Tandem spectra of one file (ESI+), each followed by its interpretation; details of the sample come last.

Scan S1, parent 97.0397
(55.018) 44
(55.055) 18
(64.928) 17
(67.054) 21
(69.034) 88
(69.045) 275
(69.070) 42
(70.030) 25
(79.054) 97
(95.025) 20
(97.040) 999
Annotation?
Likely formula C4H4N2O ([M+H]+, ion C4H5N2O+). Estimated probability 0.92. RT 5.7 min. Collision energy 32.
Fragment ions: 97.040 C4H5N2O+ (precursor); 70.030 C3H4NO+; 69.045 C3H5N2+; 55.018 C3H3O+
Candidates for C4H4N2O [M+H]+, with the chance of each: 46% 1H-imidazole-5-carbaldehyde, O=Cc1cnc[nH]1; 54% none of these

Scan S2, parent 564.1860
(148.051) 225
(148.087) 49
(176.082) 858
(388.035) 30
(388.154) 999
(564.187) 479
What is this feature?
Likely formula C25H30ClN5O8 ([M+H]+, ion C25H31ClN5O8+). Estimated probability 0.95. RT 5.1 min. Collision energy 32.
Fragment ions: 564.187 C25H31ClN5O8+ (precursor); 388.154 C19H23ClN5O2+; 176.082 C9H10N3O+; 148.087 C8H10N3+; 148.051 C7H6N3O+
Candidates for C25H30ClN5O8 [M+H]+, with the chance of each: 21% O=C(O)C1OC(Oc2ccc(N3CCN(CCCn4nc5ccccn5c4=O)CC3)cc2Cl)C(O)C(O)C1O (in silico); 79% none of these

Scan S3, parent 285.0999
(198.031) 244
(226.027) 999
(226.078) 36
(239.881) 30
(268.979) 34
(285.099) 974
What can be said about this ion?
Composition C14H18KN2O2+; not identified further. Another ion of the same compound would help confirm this. Estimated probability 0.98. RT 4.8 min. Collision energy 32.
Fragment ions: 285.099 C14H18KN2O2+ (precursor); 226.027 C11H9KNO2+

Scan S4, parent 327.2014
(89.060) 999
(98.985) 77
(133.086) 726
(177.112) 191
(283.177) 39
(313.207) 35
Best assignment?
heptaethylene glycol, OCCOCCOCCOCCOCCOCCOCCO; C14H30O8, [M+H]+. No standard was run. Estimated probability 0.98. RT 6.5 min. Collision energy 32.
Fragment ions: 177.112 C8H17O4+; 133.086 C6H13O3+; 89.060 C4H9O2+
Candidates for C14H30O8 [M+H]+, with the chance of each: 98% heptaethylene glycol, OCCOCCOCCOCCOCCOCCOCCO; 2% none of these

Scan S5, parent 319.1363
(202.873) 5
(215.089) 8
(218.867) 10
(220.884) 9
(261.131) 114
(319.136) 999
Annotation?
Composition C12H24NaO8+; not identified further. Estimated probability 0.97. RT 5.8 min. Collision energy 32.
Fragment ions: 319.136 C12H24NaO8+ (precursor); 261.131 C10H22NaO6+; 215.089 C8H16NaO5+

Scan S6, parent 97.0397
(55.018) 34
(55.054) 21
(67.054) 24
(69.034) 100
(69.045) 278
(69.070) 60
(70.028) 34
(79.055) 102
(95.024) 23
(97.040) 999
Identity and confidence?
Likely formula C4H4N2O ([M+H]+, ion C4H5N2O+). Estimated probability 0.92. RT 6.2 min. Collision energy 32.
Fragment ions: 97.040 C4H5N2O+ (precursor); 70.028 C3H4NO+; 69.045 C3H5N2+; 55.018 C3H3O+
Candidates for C4H4N2O [M+H]+, with the chance of each: 46% 1H-imidazole-5-carbaldehyde, O=Cc1cnc[nH]1; 54% none of these

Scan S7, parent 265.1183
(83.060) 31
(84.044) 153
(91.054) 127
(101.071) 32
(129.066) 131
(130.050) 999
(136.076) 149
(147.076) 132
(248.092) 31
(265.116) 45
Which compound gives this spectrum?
[M+H]+ of Phenylacetylglutamine (C13H16N2O4); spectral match. N=C(O)CCC(N=C(O)Cc1ccccc1)C(=O)O. RT 5.7 min. Collision energy 32.
Fragment ions: 265.116 C13H17N2O4+ (precursor); 248.092 C13H14NO4+; 147.076 C5H11N2O3+; 136.076 C8H10NO+; 130.050 C5H8NO3+; 129.066 C5H9N2O2+; 101.071 C4H9N2O+; 91.054 C7H7+ benzyl/tropylium; 84.044 C4H6NO+; 83.060 C4H7N2+

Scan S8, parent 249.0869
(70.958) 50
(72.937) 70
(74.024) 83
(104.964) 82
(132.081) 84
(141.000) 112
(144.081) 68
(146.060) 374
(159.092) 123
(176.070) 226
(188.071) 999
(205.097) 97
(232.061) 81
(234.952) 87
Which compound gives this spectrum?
Likely formula C12H12N2O4 ([M+H]+, ion C12H13N2O4+). Estimated probability 0.94. RT 5.3 min. Collision energy 32.
Fragment ions: 232.061 C12H10NO4+; 205.097 C11H13N2O2+; 188.071 C11H10NO2+; 176.070 C10H10NO2+; 159.092 C10H11N2+; 146.060 C9H8NO+; 144.081 C10H10N+; 132.081 C9H10N+; 74.024 C2H4NO2+
Candidates for C12H12N2O4 [M+H]+, with the chance of each: 35% 3-(2-amino-2-carboxyethyl)indole-1-carboxylic acid, NC(Cc1cn(C(=O)O)c2ccccc12)C(=O)O; 14% 2-(carboxyamino)-3-(1H-indol-3-yl)propanoic acid, O=C(O)NC(Cc1c[nH]c2ccccc12)C(=O)O; 51% none of these

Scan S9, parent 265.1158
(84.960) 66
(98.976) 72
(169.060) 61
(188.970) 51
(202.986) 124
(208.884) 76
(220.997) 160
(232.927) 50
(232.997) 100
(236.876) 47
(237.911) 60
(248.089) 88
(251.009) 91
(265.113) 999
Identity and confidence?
Unassigned. RT 6.2 min. Collision energy 32.

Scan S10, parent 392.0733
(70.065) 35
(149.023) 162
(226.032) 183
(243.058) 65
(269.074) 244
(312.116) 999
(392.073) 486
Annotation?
Likely formula C17H17N3O4S2 ([M+H]+, ion C17H18N3O4S2+). Estimated probability 0.99. RT 5.3 min. Collision energy 32.
Fragment ions: 392.073 C17H18N3O4S2+ (precursor); 312.116 C17H18N3OS+; 269.074 C15H13N2OS+; 243.058 C13H11N2OS+; 149.023 C8H5O3+
Candidates for C17H17N3O4S2 [M+H]+, with the chance of each: 22% O=S(=O)(O)Oc1ccc2c(c1)Sc1ccccc1C(N1CCNCC1)=N2 (in silico); 78% none of these

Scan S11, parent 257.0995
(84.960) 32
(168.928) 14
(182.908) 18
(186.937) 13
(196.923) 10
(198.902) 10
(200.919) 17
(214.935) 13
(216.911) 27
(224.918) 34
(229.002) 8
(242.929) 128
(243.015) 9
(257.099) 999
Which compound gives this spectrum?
Not annotated. RT 5.9 min. Collision energy 32.

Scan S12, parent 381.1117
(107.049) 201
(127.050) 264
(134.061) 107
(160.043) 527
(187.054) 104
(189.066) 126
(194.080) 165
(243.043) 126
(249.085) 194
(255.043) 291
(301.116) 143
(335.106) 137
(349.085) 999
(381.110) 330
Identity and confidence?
Likely formula C17H20N2O6S ([M+H]+, ion C17H21N2O6S+). Estimated probability 0.97. RT 6.0 min. Collision energy 32.
Fragment ions: 381.110 C17H21N2O6S+ (precursor); 349.085 C16H17N2O5S+; 335.106 C16H19N2O4S+; 255.043 C10H11N2O4S+; 243.043 C9H11N2O4S+; 189.066 C10H9N2O2+; 160.043 C6H10NO2S+; 127.050 C5H7N2O2+; 107.049 C7H7O+
Candidates for C17H20N2O6S [M+H]+, with the chance of each: 13% COC1(NC(=O)COc2ccccc2)C(=O)N2C(C(=O)O)C(C)(C)SC21; 87% none of these

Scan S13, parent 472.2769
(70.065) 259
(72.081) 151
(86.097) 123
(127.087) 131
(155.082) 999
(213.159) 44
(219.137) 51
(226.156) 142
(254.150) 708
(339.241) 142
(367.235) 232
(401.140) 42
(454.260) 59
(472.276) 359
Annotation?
Likely formula C21H37N5O7 ([M+H]+, ion C21H38N5O7+). Class: Polypeptides. Estimated probability 0.99. RT 6.0 min. Collision energy 32.
Fragment ions: 472.276 C21H38N5O7+ (precursor); 367.235 C18H31N4O4+; 254.150 C12H20N3O3+; 226.156 C11H20N3O2+; 155.082 C7H11N2O2+; 127.087 C6H11N2O+; 86.097 C5H12N+; 72.081 C4H10N+; 70.065 C4H8N+
Candidates for C21H37N5O7 [M+H]+, with the chance of each: 10% CCC(C)C(NC(=O)C(NC(=O)CNC(=O)C1CCCN1)C(C)C)C(=O)NC(CO)C(=O)O (in silico); 4% CC(C)CC(NC(=O)C(NC(=O)CNC(=O)C1CCCN1)C(C)C)C(=O)NC(CO)C(=O)O (in silico); 86% none of these

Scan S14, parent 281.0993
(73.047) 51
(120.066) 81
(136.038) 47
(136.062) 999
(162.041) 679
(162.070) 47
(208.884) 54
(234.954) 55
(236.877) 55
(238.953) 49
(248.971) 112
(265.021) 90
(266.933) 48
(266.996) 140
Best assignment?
Likely formula C10H12N6O4 ([M+H]+, ion C10H13N6O4+). Estimated probability 0.96. RT 5.7 min. Collision energy 32.
Fragment ions: 162.041 C6H4N5O+; 136.062 C5H6N5+; 120.066 C4H10NO3+
Candidates for C10H12N6O4 [M+H]+, with the chance of each: 48% 3-hydroxy-2-(7H-purin-6-ylcarbamoylamino)butanoic acid, CC(O)C(NC(=O)Nc1ncnc2nc[nH]c12)C(=O)O; 52% none of these

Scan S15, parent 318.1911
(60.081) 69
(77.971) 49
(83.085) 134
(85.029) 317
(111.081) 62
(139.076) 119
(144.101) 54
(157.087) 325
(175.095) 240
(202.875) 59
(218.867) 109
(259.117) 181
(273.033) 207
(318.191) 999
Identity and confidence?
CAR 8:1;O2, C15H27NO6, [M+H]+; acylcarnitine by its class-specific fragments. RT 5.7 min. Collision energy 32.
Fragment ions: 318.191 C15H28NO6+ (precursor); 259.117 C12H19O6+; 144.101 C7H14NO2+; 139.076 C8H11O2+; 111.081 C7H11O+; 85.029 C4H5O2+; 83.085 C6H11+; 60.081 C3H10N+

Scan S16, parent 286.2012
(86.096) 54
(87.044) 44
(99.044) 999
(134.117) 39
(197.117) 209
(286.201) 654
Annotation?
Composition C15H28NO4+; not identified further. Estimated probability 0.95. RT 6.1 min. Collision energy 32.
Fragment ions: 286.201 C15H28NO4+ (precursor); 197.117 C11H17O3+; 99.044 C5H7O2+; 87.044 C4H7O2+; 86.096 C5H12N+

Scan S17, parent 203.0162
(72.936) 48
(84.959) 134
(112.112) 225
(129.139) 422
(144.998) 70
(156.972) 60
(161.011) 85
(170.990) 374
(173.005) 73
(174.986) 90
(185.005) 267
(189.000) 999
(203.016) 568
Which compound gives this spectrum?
Composition C5H8NaO7+; not identified further. Estimated probability 0.94. RT 5.1 min. Collision energy 32.
Fragment ions: 203.016 C5H8NaO7+ (precursor); 189.000 C4H6NaO7+; 185.005 C5H6NaO6+; 170.990 C4H4NaO6+
Candidates for C5H8O7 [M+Na]+, with the chance of each: 30% arabinaric acid, O=C(O)C(O)C(O)C(O)C(=O)O; 4% COOC(C(=O)O)C(O)C(=O)O (in silico); 3% 2,3-dihydroxy-4-methylperoxy-4-oxobutanoic acid, COOC(=O)C(O)C(O)C(=O)O; 3% COC(O)(C(=O)O)C(O)C(=O)O (in silico); 60% none of these

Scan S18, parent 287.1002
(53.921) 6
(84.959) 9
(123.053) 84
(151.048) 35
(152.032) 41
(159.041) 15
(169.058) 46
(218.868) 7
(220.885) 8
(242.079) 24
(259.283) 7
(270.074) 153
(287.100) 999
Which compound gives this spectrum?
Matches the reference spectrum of Phenylacetylglutamine. Formula C13H16N2O4, ion [M+Na]+, structure N=C(O)CCC(N=C(O)Cc1ccccc1)C(=O)O. RT 5.7 min. Collision energy 32.
Fragment ions: 287.100 C13H16N2NaO4+ (precursor); 270.074 C13H13NNaO4+; 169.058 C5H10N2NaO3+; 152.032 C5H7NNaO3+; 151.048 C5H8N2NaO2+; 123.053 C4H8N2NaO+

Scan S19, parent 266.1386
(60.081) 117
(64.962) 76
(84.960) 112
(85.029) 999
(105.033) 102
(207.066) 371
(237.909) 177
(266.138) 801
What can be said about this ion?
Composition C14H20NO4+; not identified further. Estimated probability 1.00. RT 5.3 min. Collision energy 32.
Fragment ions: 266.138 C14H20NO4+ (precursor); 207.066 C11H11O4+; 105.033 C7H5O+; 85.029 C4H5O2+; 60.081 C3H10N+

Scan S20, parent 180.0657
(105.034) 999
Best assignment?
Composition C9H10NO3+; not identified further. Estimated probability 0.99. RT 5.4 min. Collision energy 32.
Fragment ions: 105.034 C7H5O+

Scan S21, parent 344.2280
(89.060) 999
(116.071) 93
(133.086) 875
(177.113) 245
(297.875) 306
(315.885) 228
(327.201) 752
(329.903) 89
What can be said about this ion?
heptaethylene glycol, OCCOCCOCCOCCOCCOCCOCCO; C14H30O8, [M+NH4]+. No standard was run. Estimated probability 0.93. RT 6.5 min. Collision energy 32.
Fragment ions: 327.201 C14H31O8+; 177.113 C8H17O4+; 133.086 C6H13O3+; 89.060 C4H9O2+
Candidates for C14H30O8 [M+NH4]+, with the chance of each: 93% heptaethylene glycol, OCCOCCOCCOCCOCCOCCOCCO; 7% none of these

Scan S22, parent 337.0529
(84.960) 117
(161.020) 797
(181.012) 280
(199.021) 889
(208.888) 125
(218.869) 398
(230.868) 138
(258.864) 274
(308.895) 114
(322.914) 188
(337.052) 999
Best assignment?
Likely formula C13H14O9 ([M+Na]+, ion C13H14NaO9+). Class: Organooxygen compounds. Estimated probability 0.94. RT 5.2 min. Collision energy 32.
Fragment ions: 337.052 C13H14NaO9+ (precursor); 199.021 C6H8NaO6+; 181.012 C8H5O5+; 161.020 C7H6NaO3+
Candidates for C13H14O9 [M+Na]+, with the chance of each: 14% 1-Salicylate glucuronide, O=C(O)c1ccccc1OC1OC(C(=O)O)C(O)C(O)C1O; 9% O=C(O)c1ccc(OC2OC(C(=O)O)C(O)C(O)C2O)cc1; 6% Salicylacyl glucuronide, O=C(OC1OC(C(=O)O)C(O)C(O)C1O)c1ccccc1O; 3% O=C(O)c1cccc(OC2OC(C(=O)O)C(O)C(O)C2O)c1; 68% none of these

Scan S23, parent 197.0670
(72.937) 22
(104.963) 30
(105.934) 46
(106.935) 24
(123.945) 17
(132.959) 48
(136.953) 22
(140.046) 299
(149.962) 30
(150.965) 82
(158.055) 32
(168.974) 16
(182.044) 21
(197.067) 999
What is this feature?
Likely formula C7H8N4O3 ([M+H]+, ion C7H9N4O3+). Estimated probability 0.98. RT 4.8 min. Collision energy 32.
Fragment ions: 197.067 C7H9N4O3+ (precursor); 140.046 C5H6N3O2+
Candidates for C7H8N4O3 [M+H]+, with the chance of each: 44% 1,7-dimethyluric acid, Cn1c(=O)[nH]c2[nH]c(=O)n(C)c2c1=O; 8% Cn1c(=O)c2c(ncn2C)n(O)c1=O (in silico); 48% none of these

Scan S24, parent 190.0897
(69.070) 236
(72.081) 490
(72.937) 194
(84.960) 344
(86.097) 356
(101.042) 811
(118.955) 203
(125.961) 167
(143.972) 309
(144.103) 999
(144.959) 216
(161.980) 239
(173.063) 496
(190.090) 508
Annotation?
Composition C8H16NO2S+; not identified further. Estimated probability 0.93. RT 6.1 min. Collision energy 32.
Fragment ions: 190.090 C8H16NO2S+ (precursor); 173.063 C8H13O2S+; 144.103 C7H14NO2+; 101.042 C5H9S+; 86.097 C5H12N+; 72.081 C4H10N+; 69.070 C5H9+

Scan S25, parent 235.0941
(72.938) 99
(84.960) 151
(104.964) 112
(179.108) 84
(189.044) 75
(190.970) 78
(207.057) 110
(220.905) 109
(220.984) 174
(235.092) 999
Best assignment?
No confident match or formula. RT 5.7 min. Collision energy 32.

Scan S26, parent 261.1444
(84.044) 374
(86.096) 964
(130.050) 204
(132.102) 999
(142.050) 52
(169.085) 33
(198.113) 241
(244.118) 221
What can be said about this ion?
[M+H]+, C11H20N2O5, C(=O)(CCC(N)C(=O)O)NC(CC(C)C)C(=O)O, gamma-Glutamylleucine [level 2] A positional isomer or stereoisomer could give the same spectrum. RT 5.2 min. Collision energy 32.
Fragment ions: 244.118 C11H18NO5+; 198.113 C10H16NO3+; 169.085 C9H13O3+; 142.050 C6H8NO3+; 132.102 C6H14NO2+; 130.050 C5H8NO3+; 86.096 C5H12N+; 84.044 C4H6NO+

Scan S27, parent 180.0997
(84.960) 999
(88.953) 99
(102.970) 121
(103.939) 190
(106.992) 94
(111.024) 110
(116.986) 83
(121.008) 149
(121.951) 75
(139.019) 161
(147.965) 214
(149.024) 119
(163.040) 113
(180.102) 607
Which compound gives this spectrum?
Not annotated. RT 5.3 min. Collision energy 32.

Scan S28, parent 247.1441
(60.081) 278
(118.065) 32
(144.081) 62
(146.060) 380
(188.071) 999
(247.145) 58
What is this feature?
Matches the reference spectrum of Hypaphorine. Formula C14H18N2O2, ion [M+H]+, structure C[N+](C)(C)C(Cc1c[nH]c2ccccc12)C(=O)[O-]. RT 4.8 min. Collision energy 32.
Fragment ions: 247.145 C14H19N2O2+ (precursor); 188.071 C11H10NO2+; 146.060 C9H8NO+; 144.081 C10H10N+; 118.065 C8H8N+; 60.081 C3H10N+ protonated trimethylamine

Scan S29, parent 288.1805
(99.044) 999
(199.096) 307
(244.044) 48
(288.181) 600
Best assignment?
Tentative composition C14H26NO5+. Estimated probability 0.74. RT 5.5 min. Collision energy 32.
Fragment ions: 288.181 C14H26NO5+ (precursor); 199.096 C10H15O4+; 99.044 C5H7O2+

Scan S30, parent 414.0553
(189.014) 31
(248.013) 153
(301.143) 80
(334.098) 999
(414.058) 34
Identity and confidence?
Likely formula C17H17N3O4S2 ([M+Na]+, ion C17H17N3NaO4S2+). Another ion of the same compound would help confirm this. Estimated probability 0.92. RT 5.3 min. Collision energy 32.
Fragment ions: 414.058 C17H17N3NaO4S2+ (precursor); 334.098 C17H17N3NaOS+

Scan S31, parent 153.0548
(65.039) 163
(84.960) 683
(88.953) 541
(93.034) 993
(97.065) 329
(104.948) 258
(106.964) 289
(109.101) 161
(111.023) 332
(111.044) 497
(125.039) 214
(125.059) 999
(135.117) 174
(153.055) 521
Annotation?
Composition C8H9O3+; not identified further. Estimated probability 1.00. RT 6.5 min. Collision energy 32.
Fragment ions: 153.055 C8H9O3+ (precursor); 125.059 C7H9O2+; 111.044 C6H7O2+; 97.065 C6H9O+; 93.034 C6H5O+; 65.039 C5H5+
Candidates for C8H8O3 [M+H]+, with the chance of each: 7% Vanillin, COc1cc(C=O)ccc1O; 4% 5-methoxy-3-methylcyclohexa-3,5-diene-1,2-dione, COC1=CC(=O)C(=O)C(C)=C1; 3% (5-methylidene-4-oxocyclopent-2-en-1-yl) acetate, C=C1C(=O)C=CC1OC(C)=O; 86% none of these

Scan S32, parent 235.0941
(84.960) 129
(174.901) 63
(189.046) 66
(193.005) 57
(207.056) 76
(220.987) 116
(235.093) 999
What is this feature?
No annotation. RT 5.9 min. Collision energy 32.

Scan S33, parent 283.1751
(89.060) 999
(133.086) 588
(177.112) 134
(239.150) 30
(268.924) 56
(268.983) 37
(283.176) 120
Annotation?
[M+H]+ of Hexaethylene glycol (C12H26O7); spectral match. OCCOCCOCCOCCOCCOCCO. RT 5.9 min. Collision energy 32.
Fragment ions: 283.176 C12H27O7+ (precursor); 239.150 C10H23O6+; 177.112 C8H17O4+; 133.086 C6H13O3+; 89.060 C4H9O2+

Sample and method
Species: Homo sapiens
MS platform: Thermo Q Exactive HF-X Orbitrap
Run type: standard
Material: NIST SRM 1950 blood plasma
Sample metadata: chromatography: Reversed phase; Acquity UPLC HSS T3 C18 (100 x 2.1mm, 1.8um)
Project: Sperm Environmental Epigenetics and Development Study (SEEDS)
